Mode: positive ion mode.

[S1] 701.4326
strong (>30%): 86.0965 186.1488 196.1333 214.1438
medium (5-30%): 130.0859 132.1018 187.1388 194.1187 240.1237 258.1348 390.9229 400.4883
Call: Likely formula C34H57N3O11 ([M+NH4]+, ion C34H61N4O11+). Class: Peptidomimetics. (p = 0.94). It comes off at 6.2 min.
Chance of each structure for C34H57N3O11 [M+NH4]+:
- CCC(C(=O)O)C1C(=O)OC(C(C)C)C(=O)N(C)C(C(C)C)C(=O)OC(C(C)C)C(=O)N(C)C(C(C)C)C(=O)OC(C(C)C)C(=O)N1C (in silico) (0.06)
- CC(C)C1OC(=O)C(C(C)C)N(C)C(=O)C(C(C)C)OC(=O)C(C(C)CC(=O)O)N(C)C(=O)C(C(C)C)OC(=O)C(C(C)C)N(C)C1=O (in silico) (0.04)
- CCC(C(=O)O)C1OC(=O)C(C(C)C)N(C)C(=O)C(C(C)C)OC(=O)C(C(C)C)N(C)C(=O)C(C(C)C)OC(=O)C(C(C)C)N(C)C1=O (in silico) (0.03)
- something else (0.87)
Assigned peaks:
- 86.0965 C5H12N+
- 130.0859 C6H12NO2+
- 132.1018 C6H14NO2+
- 186.1488 C10H20NO2+
- 196.1333 C11H18NO2+
- 214.1438 C11H20NO3+
- 240.1237 C12H18NO4+

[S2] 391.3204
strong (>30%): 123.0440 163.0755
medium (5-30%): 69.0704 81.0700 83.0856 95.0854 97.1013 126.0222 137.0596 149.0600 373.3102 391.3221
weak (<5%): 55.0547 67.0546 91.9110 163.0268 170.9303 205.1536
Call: The ion is C25H43O3+. Class: Fatty Acyls. (p = 1.00). It comes off at 6.6 min.
Chance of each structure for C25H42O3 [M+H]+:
- 1-(3,5-dihydroxyphenyl)nonadecan-2-one, CCCCCCCCCCCCCCCCCC(=O)Cc1cc(O)cc(O)c1 (0.10)
- OCCCCCCCCCCC=CCCCCCCCc1cc(O)cc(O)c1 (in silico) (0.03)
- something else (0.87)
Assigned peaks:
- 67.0546 C5H7+
- 69.0704 C5H9+
- 81.0700 C6H9+
- 83.0856 C6H11+
- 95.0854 C7H11+
- 97.1013 C7H13+
- 123.0440 C7H7O2+
- 137.0596 C8H9O2+
- 149.0600 C9H9O2+
- 163.0755 C10H11O2+
- 373.3102 C25H41O2+ loss of H2O
- 391.3221 C25H43O3+ (precursor)

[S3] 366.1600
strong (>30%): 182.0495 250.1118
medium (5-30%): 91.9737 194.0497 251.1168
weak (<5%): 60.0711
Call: Likely formula C16H23N5O3S ([M+H]+, ion C16H24N5O3S+). Class: Purine nucleosides. (p = 0.94). It comes off at 4.4 min.
Chance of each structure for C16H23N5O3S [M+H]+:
- CSc1nc(NCC=C(C)C)c2ncn(C3CC(O)C(CO)O3)c2n1 (in silico) (0.19)
- something else (0.81)
Assigned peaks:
- 182.0495 C6H8N5S+ loss of C10H16O3
- 194.0497 C7H8N5S+ loss of C9H16O3
- 250.1118 C11H16N5S+ loss of C5H8O3

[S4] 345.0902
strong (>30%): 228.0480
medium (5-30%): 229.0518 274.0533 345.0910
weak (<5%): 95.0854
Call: Level 4: C17H16N2O4S | [M+H]+. It comes off at 4.4 min.
Assigned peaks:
- 228.0480 C13H10NOS+ loss of C4H7NO3
- 274.0533 C14H12NO3S+ loss of C3H5NO
- 345.0910 C17H17N2O4S+ (precursor)

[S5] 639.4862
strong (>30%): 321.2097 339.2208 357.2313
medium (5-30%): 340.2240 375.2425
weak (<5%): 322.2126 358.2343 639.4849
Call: Not annotated. It comes off at 7.0 min.

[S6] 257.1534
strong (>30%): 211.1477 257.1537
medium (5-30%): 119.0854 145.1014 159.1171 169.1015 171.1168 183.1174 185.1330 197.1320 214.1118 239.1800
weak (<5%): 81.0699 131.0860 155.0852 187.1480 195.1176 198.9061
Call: The ion is C17H21O2+. (p = 0.99). It comes off at 4.9 min.
Assigned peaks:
- 81.0699 C6H9+ loss of C11H12O2
- 119.0854 C9H11+ loss of C8H10O2
- 131.0860 C10H11+ loss of C7H10O2
- 145.1014 C11H13+ loss of C6H8O2
- 155.0852 C12H11+ loss of C5H10O2
- 159.1171 C12H15+ loss of C5H6O2
- 169.1015 C13H13+ loss of C4H8O2
- 171.1168 C13H15+ loss of C4H6O2
- 183.1174 C14H15+ loss of C3H6O2
- 185.1330 C14H17+ loss of C3H4O2
- 187.1480 C14H19+ loss of C3H2O2
- 195.1176 C15H15+ loss of C2H6O2
- 197.1320 C15H17+ loss of C2H4O2
- 211.1477 C16H19+ loss of CH2O2
- 257.1537 C17H21O2+ (precursor)

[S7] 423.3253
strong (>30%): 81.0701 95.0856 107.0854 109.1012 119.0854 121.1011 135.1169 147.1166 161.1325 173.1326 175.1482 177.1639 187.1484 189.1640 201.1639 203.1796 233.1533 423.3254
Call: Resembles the [M+H-H2O]+ spectrum of Ursolic acid (CC1CCC2(C(=O)O)CCC3(C)C(=CCC4C5(C)CCC(O)C(C)(C)C5CCC43C)C2C1C, m/z 439.3571); the precursor differs by -CH4. Ion formula C29H43O2+. The scaffold is a hypothesis. It comes off at 5.8 min.
Assigned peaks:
- 81.0701 C6H9+
- 95.0856 C7H11+
- 107.0854 C8H11+
- 109.1012 C8H13+
- 119.0854 C9H11+
- 121.1011 C9H13+
- 135.1169 C10H15+
- 147.1166 C11H15+
- 161.1325 C12H17+
- 173.1326 C13H17+
- 175.1482 C13H19+
- 177.1639 C13H21+
- 187.1484 C14H19+
- 189.1640 C14H21+
- 201.1639 C15H21+
- 203.1796 C15H23+
- 233.1533 C15H21O2+ loss of C14H22
- 423.3254 C29H43O2+ (precursor)

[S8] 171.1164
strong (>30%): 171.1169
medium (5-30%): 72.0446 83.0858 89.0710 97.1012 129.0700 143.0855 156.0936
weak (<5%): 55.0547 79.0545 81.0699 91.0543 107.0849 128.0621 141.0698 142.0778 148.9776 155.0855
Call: The ion is C13H15+. (p = 0.98). It comes off at 4.3 min.
Assigned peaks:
- 55.0547 C4H7+ loss of C9H8
- 79.0545 C6H7+ loss of C7H8
- 83.0858 C6H11+ loss of C7H4
- 91.0543 C7H7+ loss of C6H8
- 128.0621 C10H8+•
- 129.0700 C10H9+ loss of C3H6
- 141.0698 C11H9+ loss of C2H6
- 143.0855 C11H11+ loss of C2H4
- 155.0855 C12H11+ loss of CH4
- 156.0936 C12H12+•
- 171.1169 C13H15+ (precursor)

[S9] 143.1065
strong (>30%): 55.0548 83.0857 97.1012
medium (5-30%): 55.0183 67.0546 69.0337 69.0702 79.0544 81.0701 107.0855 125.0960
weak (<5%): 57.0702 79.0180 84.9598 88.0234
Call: Likely formula C8H14O2 ([M+H]+, ion C8H15O2+). (p = 0.95). It comes off at 7.0 min.
Chance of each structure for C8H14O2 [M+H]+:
- CCCC1CCCC(=O)O1 (0.26)
- gamma-Octanolactone, CCCCC1CCC(=O)O1 (0.13)
- 6,6-dimethyloxepan-2-one, CC1(C)CCCC(=O)OC1 (0.03)
- something else (0.58)
Assigned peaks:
- 55.0183 C3H3O+ loss of C5H12O
- 55.0548 C4H7+ loss of C4H8O2
- 67.0546 C5H7+ loss of C3H8O2
- 69.0337 C4H5O+ loss of C4H10O
- 69.0702 C5H9+ loss of C3H6O2
- 79.0544 C6H7+ loss of C2H8O2
- 81.0701 C6H9+ loss of C2H6O2
- 83.0857 C6H11+ loss of C2H4O2
- 97.1012 C7H13+ loss of CH2O2
- 107.0855 C8H11+ loss of 2 H2O
- 125.0960 C8H13O+ loss of H2O

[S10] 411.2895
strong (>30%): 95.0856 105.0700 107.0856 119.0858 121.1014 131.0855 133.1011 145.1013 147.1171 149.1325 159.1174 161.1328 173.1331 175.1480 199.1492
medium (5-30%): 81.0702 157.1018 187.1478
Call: Ion formula probably C27H39O3+. (p = 0.68). It comes off at 4.8 min.
Assigned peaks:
- 81.0702 C6H9+
- 95.0856 C7H11+
- 105.0700 C8H9+
- 107.0856 C8H11+
- 119.0858 C9H11+
- 121.1014 C9H13+
- 131.0855 C10H11+
- 133.1011 C10H13+
- 145.1013 C11H13+
- 147.1171 C11H15+
- 149.1325 C11H17+
- 157.1018 C12H13+
- 159.1174 C12H15+
- 161.1328 C12H17+
- 173.1331 C13H17+
- 175.1480 C13H19+
- 187.1478 C14H19+
- 199.1492 C15H19+

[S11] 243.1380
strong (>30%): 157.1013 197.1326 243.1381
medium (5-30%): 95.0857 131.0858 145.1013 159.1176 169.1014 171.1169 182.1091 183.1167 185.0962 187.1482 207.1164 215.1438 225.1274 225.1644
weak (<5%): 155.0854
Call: The ion is C16H19O2+. (p = 0.98). It comes off at 4.9 min.
Assigned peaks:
- 95.0857 C7H11+ loss of C9H8O2
- 131.0858 C10H11+ loss of C6H8O2
- 145.1013 C11H13+ loss of C5H6O2
- 155.0854 C12H11+ loss of C4H8O2
- 157.1013 C12H13+ loss of C4H6O2
- 159.1176 C12H15+ loss of C4H4O2
- 169.1014 C13H13+ loss of C3H6O2
- 171.1169 C13H15+ loss of C3H4O2
- 182.1091 C14H14+•
- 183.1167 C14H15+ loss of C2H4O2
- 185.0962 C13H13O+ loss of C3H6O
- 187.1482 C14H19+ loss of C2O2
- 197.1326 C15H17+ loss of CH2O2
- 207.1164 C16H15+ loss of 2 H2O
- 215.1438 C15H19O+ loss of CO
- 225.1274 C16H17O+ loss of H2O
- 243.1381 C16H19O2+ (precursor)

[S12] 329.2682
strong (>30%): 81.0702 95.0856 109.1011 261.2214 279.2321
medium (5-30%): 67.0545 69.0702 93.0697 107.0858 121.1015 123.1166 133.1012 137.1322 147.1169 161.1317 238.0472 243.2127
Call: The ion is C19H37O4+. (p = 1.00). It comes off at 6.2 min.
Assigned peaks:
- 67.0545 C5H7+
- 69.0702 C5H9+
- 81.0702 C6H9+
- 93.0697 C7H9+
- 95.0856 C7H11+
- 107.0858 C8H11+
- 109.1011 C8H13+
- 121.1015 C9H13+
- 123.1166 C9H15+
- 133.1012 C10H13+ loss of C9H24O4
- 137.1322 C10H17+ loss of C9H20O4
- 147.1169 C11H15+ loss of C8H22O4
- 161.1317 C12H17+ loss of C7H20O4
- 261.2214 C18H29O+ loss of CH8O3
- 279.2321 C18H31O2+ loss of CH6O2

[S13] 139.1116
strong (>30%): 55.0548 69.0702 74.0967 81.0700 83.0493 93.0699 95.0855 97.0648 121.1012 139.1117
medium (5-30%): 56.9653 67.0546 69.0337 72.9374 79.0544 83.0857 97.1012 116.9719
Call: The ion is C9H15O+. (p = 1.00). It comes off at 7.0 min.
Assigned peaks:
- 55.0548 C4H7+ loss of C5H8O
- 67.0546 C5H7+ loss of C4H8O
- 69.0337 C4H5O+ loss of C5H10
- 69.0702 C5H9+ loss of C4H6O
- 79.0544 C6H7+ loss of C3H8O
- 81.0700 C6H9+ loss of C3H6O
- 83.0493 C5H7O+ loss of C4H8
- 83.0857 C6H11+ loss of C3H4O
- 93.0699 C7H9+ loss of C2H6O
- 95.0855 C7H11+ loss of C2H4O
- 97.0648 C6H9O+ loss of C3H6
- 97.1012 C7H13+ loss of C2H2O
- 121.1012 C9H13+ loss of H2O
- 139.1117 C9H15O+ (precursor)

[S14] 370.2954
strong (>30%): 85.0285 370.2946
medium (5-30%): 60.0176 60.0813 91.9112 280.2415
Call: The ion is C21H40NO4+. (p = 0.97). It comes off at 5.7 min.
Assigned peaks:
- 60.0813 C3H10N+
- 85.0285 C4H5O2+
- 370.2946 C21H40NO4+ (precursor)

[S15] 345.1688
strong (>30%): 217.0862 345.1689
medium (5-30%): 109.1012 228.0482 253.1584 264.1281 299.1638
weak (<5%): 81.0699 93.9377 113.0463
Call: The ion is C20H25O5+. (p = 1.00). It comes off at 4.6 min.
Assigned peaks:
- 81.0699 C6H9+
- 109.1012 C8H13+
- 217.0862 C13H13O3+ loss of C7H12O2
- 253.1584 C18H21O+ loss of C2H4O4
- 299.1638 C19H23O3+ loss of CH2O2
- 345.1689 C20H25O5+ (precursor)

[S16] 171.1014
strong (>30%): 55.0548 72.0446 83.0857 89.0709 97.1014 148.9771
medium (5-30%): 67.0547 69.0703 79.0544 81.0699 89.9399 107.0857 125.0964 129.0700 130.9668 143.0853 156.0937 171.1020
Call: The ion is C9H15O3+. Class: Lactones. (p = 1.00). It comes off at 5.6 min.
Assigned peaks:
- 55.0548 C4H7+ loss of C5H8O3
- 67.0547 C5H7+ loss of C4H8O3
- 69.0703 C5H9+ loss of C4H6O3
- 79.0544 C6H7+ loss of C3H8O3
- 81.0699 C6H9+ loss of C3H6O3
- 83.0857 C6H11+ loss of C3H4O3
- 97.1014 C7H13+ loss of C2H2O3
- 107.0857 C8H11+ loss of CH2O2 + H2O
- 125.0964 C8H13O+ loss of CH2O2
- 171.1020 C9H15O3+ (precursor)

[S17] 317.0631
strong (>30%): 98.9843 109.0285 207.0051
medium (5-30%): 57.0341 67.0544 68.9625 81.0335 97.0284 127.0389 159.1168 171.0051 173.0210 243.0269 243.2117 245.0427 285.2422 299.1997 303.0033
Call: The ion is C9H18O10P+. (p = 1.00). It comes off at 6.0 min.
Assigned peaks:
- 57.0341 C3H5O+
- 67.0544 C5H7+
- 81.0335 C5H5O+
- 97.0284 C5H5O2+
- 98.9843 H4O4P+
- 109.0285 C6H5O2+
- 127.0389 C6H7O3+ loss of C3H11O7P
- 171.0051 C3H8O6P+ loss of C6H10O4
- 173.0210 C3H10O6P+ loss of C6H8O4
- 207.0051 C6H8O6P+ loss of C3H10O4
- 243.0269 C6H12O8P+ loss of C3H6O2
- 245.0427 C6H14O8P+ loss of C3H4O2

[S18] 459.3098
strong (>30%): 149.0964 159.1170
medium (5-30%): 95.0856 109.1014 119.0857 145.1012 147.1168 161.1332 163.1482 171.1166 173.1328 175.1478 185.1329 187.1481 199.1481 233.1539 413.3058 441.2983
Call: The ion is C28H43O5+. (p = 1.00). It comes off at 4.6 min.
Assigned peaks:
- 95.0856 C7H11+
- 109.1014 C8H13+
- 119.0857 C9H11+
- 145.1012 C11H13+
- 147.1168 C11H15+
- 149.0964 C10H13O+
- 159.1170 C12H15+
- 161.1332 C12H17+
- 163.1482 C12H19+
- 171.1166 C13H15+
- 173.1328 C13H17+
- 175.1478 C13H19+
- 185.1329 C14H17+
- 187.1481 C14H19+
- 199.1481 C15H19+
- 233.1539 C15H21O2+
- 413.3058 C27H41O3+ loss of CH2O2

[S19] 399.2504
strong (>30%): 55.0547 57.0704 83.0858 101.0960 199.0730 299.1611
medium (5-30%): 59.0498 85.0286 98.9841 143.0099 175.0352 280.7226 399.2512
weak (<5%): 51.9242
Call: The ion is C18H40O7P+. Class: Organic phosphoric acids and derivatives. (p = 1.00). It comes off at 6.5 min.
Assigned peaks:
- 55.0547 C4H7+
- 57.0704 C4H9+
- 59.0498 C3H7O+
- 83.0858 C6H11+
- 85.0286 C4H5O2+
- 98.9841 H4O4P+
- 101.0960 C6H13O+
- 143.0099 C2H8O5P+
- 199.0730 C6H16O5P+
- 299.1611 C12H28O6P+ loss of C6H12O
- 399.2512 C18H40O7P+ (precursor)

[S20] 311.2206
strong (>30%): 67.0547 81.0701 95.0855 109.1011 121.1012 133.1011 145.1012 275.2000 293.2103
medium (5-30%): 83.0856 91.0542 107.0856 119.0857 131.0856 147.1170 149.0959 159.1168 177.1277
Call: The ion is C18H31O4+. Class: Fatty Acyls. (p = 1.00). It comes off at 4.3 min.
Assigned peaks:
- 67.0547 C5H7+
- 81.0701 C6H9+
- 83.0856 C6H11+
- 91.0542 C7H7+
- 95.0855 C7H11+
- 107.0856 C8H11+
- 109.1011 C8H13+
- 119.0857 C9H11+ loss of C9H20O4
- 121.1012 C9H13+ loss of C9H18O4
- 131.0856 C10H11+ loss of C8H20O4
- 133.1011 C10H13+ loss of C8H18O4
- 145.1012 C11H13+ loss of C7H18O4
- 147.1170 C11H15+ loss of C7H16O4
- 149.0959 C10H13O+ loss of C8H18O3
- 159.1168 C12H15+ loss of C6H16O4
- 177.1277 C12H17O+ loss of C6H14O3
- 275.2000 C18H27O2+ loss of 2 H2O
- 293.2103 C18H29O3+ loss of H2O

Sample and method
Organism: Mus musculus
Acquired on: Q Exactive
Study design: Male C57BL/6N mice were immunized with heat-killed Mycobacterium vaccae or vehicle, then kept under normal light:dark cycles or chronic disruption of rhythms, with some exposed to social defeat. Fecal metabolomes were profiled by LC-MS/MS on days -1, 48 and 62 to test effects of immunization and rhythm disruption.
Social defeat: SD
Material: feces
Treatment: vehicle (borate-buffered saline)
Latitude and longitude as deposited: 40.10 N, 107.25 W
Strain: C57BL/6N
Time: day -1
Setting: normal light:dark cycle
Method: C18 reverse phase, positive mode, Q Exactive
Dataset: ONR Primary - Stool
